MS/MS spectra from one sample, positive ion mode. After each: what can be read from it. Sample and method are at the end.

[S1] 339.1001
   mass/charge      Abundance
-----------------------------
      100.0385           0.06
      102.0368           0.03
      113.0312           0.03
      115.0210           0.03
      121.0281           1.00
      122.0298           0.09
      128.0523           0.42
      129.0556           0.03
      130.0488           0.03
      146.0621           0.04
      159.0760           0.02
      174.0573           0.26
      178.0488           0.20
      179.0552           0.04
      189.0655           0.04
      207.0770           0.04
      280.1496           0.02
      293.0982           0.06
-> C15H19N2O5S+; most likely C15H18N2O5S as [M+H]+. No structure assigned. Class: Carboxylic acids and derivatives. Confidence 0.92. RT = 3.8 min.
Assigned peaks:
- 189.0655 = C10H9N2O2+
- 178.0488 = C9H8NO3+
- 174.0573 = C7H12NO2S+
- 128.0523 = C6H10NS+
- 121.0281 = C7H5O2+
- 100.0385 = C4H6NO2+
Chance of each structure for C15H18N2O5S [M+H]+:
- CC1(C)SC(CNC(=O)C(=O)c2ccc(O)cc2)NC1C(=O)O (in silico), p=0.12
- CC1(C)SC(C(C=O)NC(=O)c2ccccc2O)NC1C(=O)O (in silico), p=0.04
- something else, p=0.84

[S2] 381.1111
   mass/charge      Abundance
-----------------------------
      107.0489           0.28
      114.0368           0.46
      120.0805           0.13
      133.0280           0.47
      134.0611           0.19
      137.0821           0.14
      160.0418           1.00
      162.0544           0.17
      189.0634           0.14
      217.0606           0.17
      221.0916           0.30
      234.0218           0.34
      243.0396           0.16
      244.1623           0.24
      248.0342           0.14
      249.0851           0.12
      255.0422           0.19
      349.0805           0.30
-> C17H21N2O6S+; most likely C17H20N2O6S as [M+H]+. No structure assigned. Class: Peptidomimetics. Confidence 0.92. RT = 2.9 min.
Assigned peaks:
- 255.0422 = C10H11N2O4S+
- 249.0851 = C12H13N2O4+
- 243.0396 = C12H7N2O4+
- 234.0218 = C11H8NO3S+
- 221.0916 = C11H13N2O3+
- 217.0606 = C11H9N2O3+
- 162.0544 = C9H8NO2+
- 160.0418 = C6H10NO2S+
- 137.0821 = C8H11NO+•
- 133.0280 = C8H5O2+
- 120.0805 = C8H10N+
- 114.0368 = C5H8NS+
- 107.0489 = C7H7O+
Chance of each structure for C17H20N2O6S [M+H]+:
- COC1(NC(=O)COc2ccccc2)C(=O)N2C(C(=O)O)C(C)(C)SC21, p=0.12
- COC(C(=O)NC1C(=O)N2C1SC(C)(C)C2C(=O)O)c1ccc(O)cc1 (in silico), p=0.06
- COC(C(=O)NC1C(=O)N2C1SC(C)(C)C2C(=O)O)c1ccccc1O (in silico), p=0.05
- COC1(NC(=O)C(O)c2ccccc2)C(=O)N2C(C(=O)O)C(C)(C)SC21, p=0.04
- something else, p=0.73

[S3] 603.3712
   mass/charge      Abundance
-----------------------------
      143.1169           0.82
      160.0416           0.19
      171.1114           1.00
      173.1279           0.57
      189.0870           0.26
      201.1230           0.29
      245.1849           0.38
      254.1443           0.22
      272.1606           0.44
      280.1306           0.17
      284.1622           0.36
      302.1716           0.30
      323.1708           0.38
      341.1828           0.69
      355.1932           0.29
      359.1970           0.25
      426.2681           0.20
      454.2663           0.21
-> C27H51N6O9+; most likely C27H50N6O9 as [M+H]+. No structure assigned. Class: Carboxylic acids and derivatives. Confidence 0.95. RT = 4.2 min.
Assigned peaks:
- 341.1828 = C17H27NO6+•
- 323.1708 = C15H23N4O4+
- 254.1443 = C7H20N5O5+
- 245.1849 = C12H25N2O3+
- 201.1230 = C9H17N2O3+
- 173.1279 = C8H17N2O2+
- 171.1114 = C8H15N2O2+
- 143.1169 = C7H15N2O+

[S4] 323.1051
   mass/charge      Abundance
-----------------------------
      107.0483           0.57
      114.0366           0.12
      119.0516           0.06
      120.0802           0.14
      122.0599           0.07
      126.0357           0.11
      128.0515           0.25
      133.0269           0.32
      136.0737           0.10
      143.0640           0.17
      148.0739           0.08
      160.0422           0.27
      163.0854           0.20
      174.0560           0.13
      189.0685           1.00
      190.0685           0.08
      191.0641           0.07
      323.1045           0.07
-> C15H19N2O4S+; most likely C15H18N2O4S as [M+H]+. No structure assigned. Confidence 0.94. RT = 0.5 min.
Assigned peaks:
- 323.1045 = C15H19N2O4S+ (precursor)
- 191.0641 = C10H11N2S+
- 190.0685 = C11H12NS+
- 189.0685 = C7H13N2O2S+
- 163.0854 = C9H11N2O+
- 160.0422 = C6H10NO2S+
- 143.0640 = C6H11N2S+
- 128.0515 = C6H10NS+
- 122.0599 = C7H8NO+
- 120.0802 = C8H10N+
- 119.0516 = C5H11OS+
- 114.0366 = C5H8NS+
- 107.0483 = C7H7O+

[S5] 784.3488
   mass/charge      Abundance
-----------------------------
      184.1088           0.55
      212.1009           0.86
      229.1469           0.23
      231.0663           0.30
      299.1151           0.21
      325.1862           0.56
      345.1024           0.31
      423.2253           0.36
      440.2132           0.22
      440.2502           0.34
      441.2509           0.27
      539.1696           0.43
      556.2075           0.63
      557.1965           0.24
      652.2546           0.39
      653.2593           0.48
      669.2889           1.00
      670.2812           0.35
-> Unassigned. RT = 3.2 min

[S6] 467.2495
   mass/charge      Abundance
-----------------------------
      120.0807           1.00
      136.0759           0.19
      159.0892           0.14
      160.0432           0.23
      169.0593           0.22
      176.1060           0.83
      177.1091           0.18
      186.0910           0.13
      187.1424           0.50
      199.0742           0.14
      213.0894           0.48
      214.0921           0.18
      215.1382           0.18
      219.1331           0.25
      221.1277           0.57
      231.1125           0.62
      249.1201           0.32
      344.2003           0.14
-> C22H35N4O7+; most likely C22H34N4O7 as [M+H]+. No structure assigned. Class: Polypeptides. Confidence 0.93. RT = 3.4 min.
Assigned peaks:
- 231.1125 = C13H15N2O2+
- 221.1277 = C12H17N2O2+
- 219.1331 = C9H19N2O4+
- 215.1382 = C10H19N2O3+
- 213.0894 = C14H13O2+
- 199.0742 = C13H11O2+
- 187.1424 = C9H19N2O2+
- 186.0910 = C12H12NO+
- 176.1060 = C11H14NO+
- 169.0593 = C7H9N2O3+
- 136.0759 = C8H10NO+
- 120.0807 = C8H10N+
Chance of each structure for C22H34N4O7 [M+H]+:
- CC(C)CC(NC(=O)C(NC(=O)C(N)Cc1ccccc1)C(C)O)C(=O)NC(CO)C(=O)O (in silico), p=0.16
- CCC(C)C(NC(=O)C(NC(=O)C(N)Cc1ccccc1)C(C)O)C(=O)NC(CO)C(=O)O (in silico), p=0.07
- something else, p=0.77

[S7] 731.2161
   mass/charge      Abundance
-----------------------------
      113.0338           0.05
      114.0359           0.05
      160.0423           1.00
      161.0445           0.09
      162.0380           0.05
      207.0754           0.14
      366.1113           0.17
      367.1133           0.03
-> Ion formula C32H39N6O10S2+; adduct and structure open. Class: Peptidomimetics. Confidence 0.99. RT = 3.0 min.
Assigned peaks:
- 207.0754 = C10H11N2O3+
- 160.0423 = C6H10NO2S+
- 114.0359 = C5H8NS+
- 113.0338 = C4H5N2O2+
Chance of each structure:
- Amoxicillin, CC1(C)SC2C(NC(=O)C(N)c3ccc(O)cc3)C(=O)N2C1C(=O)O as [2M+H]+, p=0.30
- amoxicillin diketopiperazine, CC1(C)SC(C2NC(=O)C(c3ccc(O)cc3)NC2=O)NC1C(=O)O as [2M+H]+, p=0.09
- CC1(C)SC(C(NC(=O)C(N)c2ccc(O)cc2)C(=O)NC(C(=O)NC2C(=O)N3C2SC(C)(C)C3C(=O)O)c2ccc(O)cc2)NC1C(=O)O as [M+H]+, p=0.04
- something else, p=0.57

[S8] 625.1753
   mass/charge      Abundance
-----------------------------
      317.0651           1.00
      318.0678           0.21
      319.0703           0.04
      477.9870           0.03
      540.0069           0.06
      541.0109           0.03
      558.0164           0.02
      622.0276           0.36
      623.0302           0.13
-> Ion formula C28H33O16+; adduct and structure open. Class: Flavonoids. Confidence 1.00. RT = 4.4 min.
Assigned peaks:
- 317.0651 = C16H13O7+

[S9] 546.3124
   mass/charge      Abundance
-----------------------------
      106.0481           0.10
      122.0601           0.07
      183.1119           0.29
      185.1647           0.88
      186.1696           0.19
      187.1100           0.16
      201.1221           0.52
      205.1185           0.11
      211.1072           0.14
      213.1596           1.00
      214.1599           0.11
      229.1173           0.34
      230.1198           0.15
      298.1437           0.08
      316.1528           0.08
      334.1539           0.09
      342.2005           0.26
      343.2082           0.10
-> C24H44N5O9+; most likely C24H43N5O9 as [M+H]+. No structure assigned. Confidence 0.95. RT = 2.7 min.
Assigned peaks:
- 342.2005 = C16H28N3O5+
- 334.1539 = C8H24N5O9+
- 298.1437 = C18H20NO3+
- 229.1173 = C10H17N2O4+
- 213.1596 = C11H21N2O2+
- 211.1072 = C10H15N2O3+
- 205.1185 = C8H17N2O4+
- 201.1221 = C9H17N2O3+
- 187.1100 = C11H13N3+•
- 185.1647 = C10H21N2O+
- 183.1119 = C9H15N2O2+
- 122.0601 = C7H8NO+

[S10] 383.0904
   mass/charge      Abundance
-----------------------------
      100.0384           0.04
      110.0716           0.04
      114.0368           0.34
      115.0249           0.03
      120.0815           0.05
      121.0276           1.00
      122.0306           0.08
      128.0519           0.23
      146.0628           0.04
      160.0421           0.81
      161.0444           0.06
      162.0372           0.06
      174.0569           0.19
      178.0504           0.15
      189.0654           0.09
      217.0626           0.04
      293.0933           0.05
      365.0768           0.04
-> C16H19N2O7S+; most likely C16H18N2O7S as [M+H]+. No structure assigned. Class: Carboxylic acids and derivatives. Confidence 0.95. RT = 3.6 min.
Assigned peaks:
- 293.0933 = C14H17N2O3S+ loss of C2H2O4
- 217.0626 = C8H13N2O3S+
- 189.0654 = C10H9N2O2+
- 174.0569 = C7H12NO2S+
- 162.0372 = C9H8NS+
- 160.0421 = C6H10NO2S+
- 146.0628 = C6H12NOS+
- 128.0519 = C6H10NS+
- 121.0276 = C7H5O2+
- 114.0368 = C5H8NS+
Chance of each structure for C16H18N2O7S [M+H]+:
- CC1(C)SC(C(NC(=O)C(=O)c2ccc(O)cc2)C(=O)O)NC1C(=O)O (in silico), p=0.22
- something else, p=0.78

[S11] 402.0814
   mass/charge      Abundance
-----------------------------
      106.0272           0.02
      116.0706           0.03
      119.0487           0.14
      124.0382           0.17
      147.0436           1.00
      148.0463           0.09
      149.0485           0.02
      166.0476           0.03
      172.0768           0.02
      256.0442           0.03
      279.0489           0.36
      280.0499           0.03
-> C19H16NO9+; most likely C19H15NO9 as [M+H]+. No structure assigned. Confidence 0.95. RT = 2.7 min.
Assigned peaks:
- 279.0489 = C13H11O7+
- 147.0436 = C9H7O2+
- 124.0382 = C6H6NO2+
- 119.0487 = C8H7O+
Chance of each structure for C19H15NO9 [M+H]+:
- O=C(C=Cc1ccc(O)cc1)OC(C(=O)O)C(OC(=O)c1cccnc1)C(=O)O (in silico), p=0.21
- something else, p=0.79

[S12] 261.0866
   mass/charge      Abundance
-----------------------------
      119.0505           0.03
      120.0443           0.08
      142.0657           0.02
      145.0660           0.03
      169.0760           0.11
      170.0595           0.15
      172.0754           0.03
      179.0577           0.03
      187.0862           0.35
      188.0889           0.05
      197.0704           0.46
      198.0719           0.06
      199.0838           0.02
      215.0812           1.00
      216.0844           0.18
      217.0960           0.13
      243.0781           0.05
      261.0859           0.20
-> C13H13N2O4+; most likely C13H12N2O4 as [M+H]+. No structure assigned. Confidence 0.92. RT = 3.4 min.
Assigned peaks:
- 261.0859 = C13H13N2O4+ (precursor)
- 217.0960 = C12H13N2O2+ loss of CO2
- 215.0812 = C12H11N2O2+ loss of CH2O2
- 197.0704 = C12H9N2O+ loss of CH2O2 + H2O
- 187.0862 = C11H11N2O+ loss of C2H2O3
- 170.0595 = C11H8NO+ loss of C2H5NO3
- 169.0760 = C11H9N2+ loss of C2H4O4
- 120.0443 = C7H6NO+
Chance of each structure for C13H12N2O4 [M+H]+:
- O=C(O)C1CC2=C3CC=CC=C3N=C2C(C(=O)O)N1, p=0.12
- 2-[(2-oxo-1H-quinoline-4-carbonyl)amino]propanoic acid, CC(NC(=O)c1cc(=O)[nH]c2ccccc12)C(=O)O, p=0.06
- O=C(O)C1CCC2C(=O)Nc3ccccc3C(=O)N12 (in silico), p=0.06
- something else, p=0.76

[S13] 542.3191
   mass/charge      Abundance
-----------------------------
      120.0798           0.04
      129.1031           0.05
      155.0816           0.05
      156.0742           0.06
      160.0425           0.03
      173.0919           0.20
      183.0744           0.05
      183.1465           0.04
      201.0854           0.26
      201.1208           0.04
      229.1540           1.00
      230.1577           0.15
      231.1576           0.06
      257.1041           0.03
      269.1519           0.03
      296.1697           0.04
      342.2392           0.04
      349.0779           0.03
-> C25H44N5O8+; most likely C25H43N5O8 as [M+H]+. No structure assigned. Confidence 0.94. RT = 4.1 min.
Assigned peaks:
- 229.1540 = C11H21N2O3+
- 201.0854 = C8H13N2O4+
- 173.0919 = C7H13N2O3+
- 155.0816 = C7H11N2O2+
- 120.0798 = C8H10N+

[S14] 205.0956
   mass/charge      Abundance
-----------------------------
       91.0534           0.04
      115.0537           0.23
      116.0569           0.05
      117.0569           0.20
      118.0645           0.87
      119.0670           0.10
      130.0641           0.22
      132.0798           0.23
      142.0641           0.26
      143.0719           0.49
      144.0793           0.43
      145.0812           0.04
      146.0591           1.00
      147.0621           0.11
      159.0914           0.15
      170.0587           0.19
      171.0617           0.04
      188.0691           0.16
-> [M+H]+ of Tryptophan (C11H12N2O2); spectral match. NC(Cc1c[nH]c2ccccc12)C(=O)O. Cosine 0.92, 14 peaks. RT = 0.9 min.
Assigned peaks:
- 188.0691 = C11H10NO2+ loss of NH3
- 170.0587 = C11H8NO+ loss of H2O + NH3
- 159.0914 = C10H11N2+ tryptophan immonium
- 146.0591 = C9H8NO+ loss of C2H5NO
- 144.0793 = C10H10N+ loss of CH3NO2
- 143.0719 = C10H9N+•
- 142.0641 = C10H8N+ loss of CH5NO2
- 132.0798 = C9H10N+ (*Cc1c[nH]c2ccccc12)
- 130.0641 = C9H8N+ indolylmethyl (quinolinium)
- 118.0645 = C8H8N+ (*c1c[nH]c2ccccc12)
- 117.0569 = C8H7N+•
- 115.0537 = C9H7+ loss of C2H6N2O2
- 91.0534 = C7H7+

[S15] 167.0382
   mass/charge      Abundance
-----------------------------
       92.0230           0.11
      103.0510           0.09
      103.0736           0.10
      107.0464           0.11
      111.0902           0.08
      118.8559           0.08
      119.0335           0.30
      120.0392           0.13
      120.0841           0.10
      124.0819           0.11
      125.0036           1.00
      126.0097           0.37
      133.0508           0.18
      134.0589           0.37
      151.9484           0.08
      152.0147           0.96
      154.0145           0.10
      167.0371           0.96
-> Ion formula C6H7N4S+; adduct and structure open. Confidence 1.00. RT = 2.0 min.
Assigned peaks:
- 167.0371 = C6H7N4S+ (precursor)
- 152.0147 = C5H4N4S+•
- 134.0589 = C6H6N4+•
- 133.0508 = C6H5N4+ loss of H2S
- 125.0036 = C4H3N3S+•
- 92.0230 = C4H2N3+ loss of C2H5NS

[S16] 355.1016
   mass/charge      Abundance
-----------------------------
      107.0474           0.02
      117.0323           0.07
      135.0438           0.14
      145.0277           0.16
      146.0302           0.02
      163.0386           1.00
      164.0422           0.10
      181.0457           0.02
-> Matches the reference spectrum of Chlorogenic Acid. Formula C16H18O9, ion [M+H]+, structure O=C(C=Cc1ccc(O)c(O)c1)OC1CC(O)(C(=O)O)CC(O)C1O. The spectrum does not separate it from Cryptochlorogenic acid (O=C(C=Cc1ccc(O)c(O)c1)OC1C(O)CC(O)(C(=O)O)CC1O). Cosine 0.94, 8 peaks. RT = 2.6 min.
Assigned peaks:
- 163.0386 = C9H7O3+
- 145.0277 = C9H5O2+
- 135.0438 = C8H7O2+
- 117.0323 = C8H5O+

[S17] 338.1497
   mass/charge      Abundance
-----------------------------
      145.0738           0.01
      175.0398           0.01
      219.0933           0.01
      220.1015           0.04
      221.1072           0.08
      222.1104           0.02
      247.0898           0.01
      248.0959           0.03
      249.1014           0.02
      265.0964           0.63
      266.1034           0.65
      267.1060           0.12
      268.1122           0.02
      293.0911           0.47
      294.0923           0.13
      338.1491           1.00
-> [M+H]+ of Zolpidem carboxylic acid (C19H19N3O3); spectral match. Cc1ccc2nc(-c3ccc(C(=O)O)cc3)c(CC(=O)N(C)C)n2c1. Class: Organoheterocyclic compounds / Azoles. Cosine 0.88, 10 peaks. RT = 3.3 min.
Assigned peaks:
- 338.1491 = C19H20N3O3+ (precursor)
- 293.0911 = C17H13N2O3+ loss of C2H7N
- 266.1034 = C16H14N2O2+•
- 265.0964 = C16H13N2O2+ (*Cc1c(-c2ccc(C(=O)O)cc2)nc2ccc(C)cn12)
- 249.1014 = C16H13N2O+ loss of C3H7NO2
- 221.1072 = C15H13N2+

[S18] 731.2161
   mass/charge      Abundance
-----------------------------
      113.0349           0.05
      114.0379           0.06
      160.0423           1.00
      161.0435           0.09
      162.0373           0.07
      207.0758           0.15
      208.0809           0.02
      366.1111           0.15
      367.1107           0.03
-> Ion formula C32H39N6O10S2+; adduct and structure open. Confidence 0.99. RT = 3.0 min.
Assigned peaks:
- 207.0758 = C10H11N2O3+
- 162.0373 = C9H8NS+
- 160.0423 = C6H10NO2S+
- 113.0349 = C4H5N2O2+
Chance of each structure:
- Amoxicillin, CC1(C)SC2C(NC(=O)C(N)c3ccc(O)cc3)C(=O)N2C1C(=O)O as [2M+H]+, p=0.30
- amoxicillin diketopiperazine, CC1(C)SC(C2NC(=O)C(c3ccc(O)cc3)NC2=O)NC1C(=O)O as [2M+H]+, p=0.09
- CC1(C)SC(C(NC(=O)C(N)c2ccc(O)cc2)C(=O)NC(C(=O)NC2C(=O)N3C2SC(C)(C)C3C(=O)O)c2ccc(O)cc2)NC1C(=O)O as [M+H]+, p=0.04
- something else, p=0.57

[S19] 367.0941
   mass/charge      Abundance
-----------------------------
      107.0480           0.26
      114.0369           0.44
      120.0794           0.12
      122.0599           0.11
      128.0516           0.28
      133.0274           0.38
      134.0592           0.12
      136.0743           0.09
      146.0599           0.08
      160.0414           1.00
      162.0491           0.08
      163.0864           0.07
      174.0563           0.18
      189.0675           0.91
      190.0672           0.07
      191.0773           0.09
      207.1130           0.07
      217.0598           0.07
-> C16H19N2O6S+; most likely C16H18N2O6S as [M+H]+. No structure assigned. Confidence 0.94. RT = 0.6 min.
Assigned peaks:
- 217.0598 = C11H9N2O3+
- 207.1130 = C11H15N2O2+
- 190.0672 = C11H12NS+
- 189.0675 = C7H13N2O2S+
- 163.0864 = C9H11N2O+
- 160.0414 = C6H10NO2S+
- 146.0599 = C9H8NO+
- 136.0743 = C8H10NO+
- 134.0592 = C8H8NO+
- 133.0274 = C8H5O2+
- 128.0516 = C6H10NS+
- 122.0599 = C7H8NO+
- 120.0794 = C8H10N+
- 114.0369 = C5H8NS+
- 107.0480 = C7H7O+

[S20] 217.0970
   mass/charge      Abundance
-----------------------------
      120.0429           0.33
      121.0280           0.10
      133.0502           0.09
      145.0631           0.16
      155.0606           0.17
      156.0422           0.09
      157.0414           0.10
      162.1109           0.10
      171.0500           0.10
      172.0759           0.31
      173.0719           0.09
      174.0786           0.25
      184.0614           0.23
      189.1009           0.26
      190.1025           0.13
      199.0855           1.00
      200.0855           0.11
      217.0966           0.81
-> Ion formula C12H13N2O2+; adduct and structure open. Confidence 0.96. RT = 3.8 min.
Assigned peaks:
- 217.0966 = C12H13N2O2+ (precursor)
- 199.0855 = C12H11N2O+ loss of H2O
- 189.1009 = C11H13N2O+ loss of CO
- 174.0786 = C10H10N2O+•
- 172.0759 = C11H10NO+ loss of CH3NO
- 155.0606 = C10H7N2+ loss of C2H6O2
- 121.0280 = C7H5O2+ loss of C5H8N2

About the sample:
Organisms in the study include: Homo sapiens, Rattus norvegicus
Instrument: maXis
Preparation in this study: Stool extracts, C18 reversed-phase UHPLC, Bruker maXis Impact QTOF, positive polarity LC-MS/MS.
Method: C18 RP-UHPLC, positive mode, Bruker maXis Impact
Material: stool
Study: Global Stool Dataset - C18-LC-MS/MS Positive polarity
